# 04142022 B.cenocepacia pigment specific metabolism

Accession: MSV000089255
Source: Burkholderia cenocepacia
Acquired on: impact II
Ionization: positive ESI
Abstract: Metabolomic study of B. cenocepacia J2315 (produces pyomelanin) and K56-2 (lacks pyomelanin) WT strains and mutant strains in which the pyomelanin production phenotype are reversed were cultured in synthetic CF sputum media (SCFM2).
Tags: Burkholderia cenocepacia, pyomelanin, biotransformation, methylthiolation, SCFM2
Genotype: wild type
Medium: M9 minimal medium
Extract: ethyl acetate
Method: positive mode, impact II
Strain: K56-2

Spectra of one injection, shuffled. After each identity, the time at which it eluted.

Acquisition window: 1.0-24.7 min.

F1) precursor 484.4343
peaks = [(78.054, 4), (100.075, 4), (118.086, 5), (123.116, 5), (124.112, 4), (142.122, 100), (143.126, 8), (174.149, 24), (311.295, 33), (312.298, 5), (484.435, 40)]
Best ion formula, uncertain: C29H58NO4+. Class: Fatty Acyls. (p = 0.82). Observed at 19.46 min.
Peaks:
- 484.435 C29H58NO4+ precursor
- 311.295 C20H39O2+
- 174.149 C9H20NO2+
- 142.122 C8H16NO+
- 123.116 C9H15+
- 118.086 C5H12NO2+
- 100.075 C5H10NO+

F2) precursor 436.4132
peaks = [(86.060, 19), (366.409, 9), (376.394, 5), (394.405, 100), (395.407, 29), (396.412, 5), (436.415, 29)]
Composition C28H54NO2+; not identified further. This ion alone may not settle the call. (p = 0.95). Observed at 19.55 min.
Peaks:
- 436.415 C28H54NO2+ precursor
- 394.405 C26H52NO+
- 376.394 C26H50N+
- 366.409 C25H52N+
- 86.060 C4H8NO+

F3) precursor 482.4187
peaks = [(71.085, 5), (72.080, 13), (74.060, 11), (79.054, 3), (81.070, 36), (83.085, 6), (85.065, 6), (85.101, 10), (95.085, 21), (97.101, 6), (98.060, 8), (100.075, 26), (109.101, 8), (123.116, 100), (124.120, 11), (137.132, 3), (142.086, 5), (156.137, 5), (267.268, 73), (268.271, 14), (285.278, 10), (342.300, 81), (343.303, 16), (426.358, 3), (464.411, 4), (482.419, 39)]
Best ion formula, uncertain: C29H56NO4+. (p = 0.89). Observed at 19.78 min.
Peaks:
- 482.419 C29H56NO4+ precursor
- 342.300 C20H40NO3+
- 285.278 C18H37O2+
- 267.268 C18H35O+
- 156.137 C9H18NO+
- 142.086 C7H12NO2+
- 123.116 C9H15+
- 109.101 C8H13+
- 100.075 C5H10NO+
- 98.060 C5H8NO+
- 97.101 C7H13+
- 95.085 C7H11+
- 85.101 C6H13+
- 85.065 C5H9O+
- 83.085 C6H11+
- 81.070 C6H9+
- 74.060 C3H8NO+
- 72.080 C4H10N+
- 71.085 C5H11+

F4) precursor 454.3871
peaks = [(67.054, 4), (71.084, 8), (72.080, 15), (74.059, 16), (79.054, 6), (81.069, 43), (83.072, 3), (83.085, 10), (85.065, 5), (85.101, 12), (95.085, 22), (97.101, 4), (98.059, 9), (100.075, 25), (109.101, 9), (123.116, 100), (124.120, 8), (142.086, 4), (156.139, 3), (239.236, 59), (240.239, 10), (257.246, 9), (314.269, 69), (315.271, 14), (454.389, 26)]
Composition C27H52NO4+; not identified further. (p = 0.96). Observed at 18.82 min.
Peaks:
- 454.389 C27H52NO4+ precursor
- 314.269 C18H36NO3+
- 257.246 C16H33O2+
- 239.236 C16H31O+
- 142.086 C7H12NO2+
- 123.116 C9H15+
- 109.101 C8H13+
- 100.075 C5H10NO+
- 98.059 C5H8NO+
- 97.101 C7H13+
- 95.085 C7H11+
- 85.101 C6H13+
- 85.065 C5H9O+
- 83.085 C6H11+
- 81.069 C6H9+
- 79.054 C6H7+
- 74.059 C3H8NO+
- 72.080 C4H10N+
- 71.084 C5H11+
- 67.054 C5H7+

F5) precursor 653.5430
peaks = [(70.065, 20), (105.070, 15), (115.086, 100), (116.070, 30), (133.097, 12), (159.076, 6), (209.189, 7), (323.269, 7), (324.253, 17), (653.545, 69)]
Composition C38H73N2O6+; not identified further. Class: Carboxylic acids and derivatives. (p = 1.00). Observed at 19.77 min.
Peaks:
- 653.545 C38H73N2O6+ precursor
- 324.253 C19H34NO3+
- 323.269 C19H35N2O2+
- 209.189 C14H25O+
- 159.076 C6H11N2O3+
- 133.097 C5H13N2O2+
- 116.070 C5H10NO2+
- 115.086 C5H11N2O+
- 105.070 C8H9+
- 70.065 C4H8N+
